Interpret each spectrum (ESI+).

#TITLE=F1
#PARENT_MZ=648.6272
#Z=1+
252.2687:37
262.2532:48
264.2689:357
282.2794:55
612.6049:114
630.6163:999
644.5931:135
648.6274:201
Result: Level 3: Cer 18:1;O2/24:1 | C42H81NO3 | [M+H]+. It comes off at 509 s.
Peak formulas, by exact mass: 262.2532 C18H32N+ | 264.2689 C18H34N+ | 282.2794 C18H36NO+ | 612.6049 C42H78NO+ (2 H2O lost) | 630.6163 C42H80NO2+ (H2O lost) | 648.6274 precursor

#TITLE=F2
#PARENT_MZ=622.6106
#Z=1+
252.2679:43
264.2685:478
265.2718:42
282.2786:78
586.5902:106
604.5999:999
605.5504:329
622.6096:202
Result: Level 3: Cer 18:1;O2/22:0 | C40H79NO3 | [M+H]+. It comes off at 507 s.
Peak formulas, by exact mass: 252.2679 C17H34N+ | 264.2685 C18H34N+ | 282.2786 C18H36NO+ | 586.5902 C40H76NO+ (2 H2O lost) | 604.5999 C40H78NO2+ (H2O lost) | 622.6096 precursor

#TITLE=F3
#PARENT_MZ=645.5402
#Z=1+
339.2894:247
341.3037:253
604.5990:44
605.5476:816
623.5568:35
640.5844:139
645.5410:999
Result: Ion C39H74NaO5+, likely [M+Na]+ of C39H74O5; structure open. Confidence 0.99. It comes off at 507 s.
Peak formulas, by exact mass: 339.2894 C21H39O3+ | 341.3037 C21H41O3+ | 645.5410 precursor

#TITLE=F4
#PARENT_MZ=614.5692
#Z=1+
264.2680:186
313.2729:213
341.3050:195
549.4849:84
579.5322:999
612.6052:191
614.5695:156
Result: diacylglycerol; DG 16:0_18:0; C37H72O5; [M+NH4]+. It comes off at 504 s.
Peak formulas, by exact mass: 264.2680 C18H34N+ | 313.2729 C19H37O3+ | 341.3050 C21H41O3+ | 579.5322 C37H71O4+ (H2O + NH3 lost) | 614.5695 precursor

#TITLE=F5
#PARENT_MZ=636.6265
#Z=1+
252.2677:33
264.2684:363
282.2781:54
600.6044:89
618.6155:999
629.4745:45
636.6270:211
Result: [M+H]+ of Cer 18:1;O2/23:0, C41H81NO3 (rule-based lipid annotation). Double-bond positions are not determined. It comes off at 521 s.
Peak formulas, by exact mass: 264.2684 C18H34N+ | 282.2781 C18H36NO+ | 600.6044 C41H78NO+ (2 H2O lost) | 618.6155 C41H80NO2+ (H2O lost) | 636.6270 precursor

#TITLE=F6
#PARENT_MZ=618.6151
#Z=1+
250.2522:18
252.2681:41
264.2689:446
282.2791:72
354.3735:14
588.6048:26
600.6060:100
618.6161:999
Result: Composition C41H80NO2+; not identified further. Confidence 1.00. It comes off at 521 s.
Peak formulas, by exact mass: 250.2522 C17H32N+ | 252.2681 C17H34N+ | 264.2689 C18H34N+ | 282.2791 C18H36NO+ | 588.6048 C40H78NO+ (CH2O lost) | 600.6060 C41H78NO+ (H2O lost) | 618.6161 precursor

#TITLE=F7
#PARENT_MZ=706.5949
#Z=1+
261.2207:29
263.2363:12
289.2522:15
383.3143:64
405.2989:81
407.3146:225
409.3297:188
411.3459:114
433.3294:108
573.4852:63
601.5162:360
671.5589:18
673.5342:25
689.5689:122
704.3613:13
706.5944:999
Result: [M+NH4]+ of TG 40:3, C43H76O6 (rule-based lipid annotation). It comes off at 517 s.
Peak formulas, by exact mass: 261.2207 C18H29O+ | 289.2522 C20H33O+ | 383.3143 C23H43O4+ | 405.2989 C25H41O4+ | 407.3146 C25H43O4+ | 409.3297 C25H45O4+ | 411.3459 C25H47O4+ | 433.3294 C27H45O4+ | 573.4852 C37H65O4+ | 601.5162 C39H69O4+ | 671.5589 C43H75O5+ (H2O + NH3 lost) | 689.5689 C43H77O6+ (NH3 lost) | 706.5944 precursor

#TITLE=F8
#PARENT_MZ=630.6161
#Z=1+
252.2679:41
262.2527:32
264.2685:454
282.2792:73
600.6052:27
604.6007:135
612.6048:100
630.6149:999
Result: Composition C42H80NO2+; not identified further. Likely class: Sphingolipids. Confidence 1.00. It comes off at 508 s.
Peak formulas, by exact mass: 252.2679 C17H34N+ | 262.2527 C18H32N+ | 264.2685 C18H34N+ | 282.2792 C18H36NO+ | 600.6052 C41H78NO+ (CH2O lost) | 604.6007 C40H78NO2+ (C2H2 lost) | 612.6048 C42H78NO+ (H2O lost) | 630.6149 precursor

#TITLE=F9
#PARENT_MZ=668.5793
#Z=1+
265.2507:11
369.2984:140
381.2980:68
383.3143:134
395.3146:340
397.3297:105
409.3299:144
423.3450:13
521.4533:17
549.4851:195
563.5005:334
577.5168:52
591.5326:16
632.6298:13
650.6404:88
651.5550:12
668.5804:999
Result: Lipid: TG 37:1 (C40H74O6, [M+NH4]+). It comes off at 516 s.
Peak formulas, by exact mass: 369.2984 C22H41O4+ | 381.2980 C23H41O4+ | 383.3143 C23H43O4+ | 395.3146 C24H43O4+ | 397.3297 C24H45O4+ | 409.3299 C25H45O4+ | 521.4533 C33H61O4+ | 549.4851 C35H65O4+ | 563.5005 C36H67O4+ | 577.5168 C37H69O4+ (C3H9NO2 lost) | 591.5326 C38H71O4+ (C2H7NO2 lost) | 668.5804 precursor

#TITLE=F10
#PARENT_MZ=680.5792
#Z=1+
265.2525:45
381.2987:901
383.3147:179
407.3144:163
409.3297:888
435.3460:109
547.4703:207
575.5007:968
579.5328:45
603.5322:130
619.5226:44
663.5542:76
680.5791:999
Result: [M+NH4]+ of TG 38:2, C41H74O6 (rule-based lipid annotation). It comes off at 505 s.
Peak formulas, by exact mass: 265.2525 C18H33O+ | 381.2987 C23H41O4+ | 383.3147 C23H43O4+ | 407.3144 C25H43O4+ | 409.3297 C25H45O4+ | 435.3460 C27H47O4+ | 547.4703 C35H63O4+ | 575.5007 C37H67O4+ | 579.5328 C37H71O4+ | 603.5322 C39H71O4+ (C2H7NO2 lost) | 663.5542 C41H75O6+ (NH3 lost) | 680.5791 precursor

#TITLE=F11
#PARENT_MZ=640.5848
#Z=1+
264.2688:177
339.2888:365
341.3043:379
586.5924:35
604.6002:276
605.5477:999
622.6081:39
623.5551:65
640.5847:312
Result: [M+NH4]+ of DG 18:0_18:1, C39H74O5 (rule-based lipid annotation). It comes off at 507 s.
Peak formulas, by exact mass: 264.2688 C18H34N+ | 339.2888 C21H39O3+ | 341.3043 C21H41O3+ | 605.5477 C39H73O4+ (H2O + NH3 lost) | 640.5847 precursor

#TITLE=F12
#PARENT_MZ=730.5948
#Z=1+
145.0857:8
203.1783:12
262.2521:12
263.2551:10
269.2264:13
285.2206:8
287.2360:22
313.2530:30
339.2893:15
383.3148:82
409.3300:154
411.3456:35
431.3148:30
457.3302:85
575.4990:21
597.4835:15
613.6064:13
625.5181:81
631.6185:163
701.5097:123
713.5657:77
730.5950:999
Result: triacylglycerol; TG 42:5; C45H76O6; [M+NH4]+. It comes off at 512 s.
Peak formulas, by exact mass: 145.0857 C7H13O3+ | 203.1783 C15H23+ | 262.2521 C18H32N+ | 269.2264 C20H29+ | 285.2206 C20H29O+ | 287.2360 C20H31O+ | 313.2530 C22H33O+ | 339.2893 C21H39O3+ | 383.3148 C23H43O4+ | 409.3300 C25H45O4+ | 411.3456 C25H47O4+ | 431.3148 C27H43O4+ | 457.3302 C29H45O4+ | 625.5181 C41H69O4+ | 730.5950 precursor

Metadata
Source: Rattus norvegicus
Preparation in this study: Lipid extraction from supraspinatus muscle.
This injection: time: 60 days after surgery; setting: right shoulder; material: supraspinatus muscle; health: rotator cuff tear
Data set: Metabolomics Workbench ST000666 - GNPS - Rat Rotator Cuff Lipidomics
Tags: Metabolomics Workbench, ST000666, MS analysis
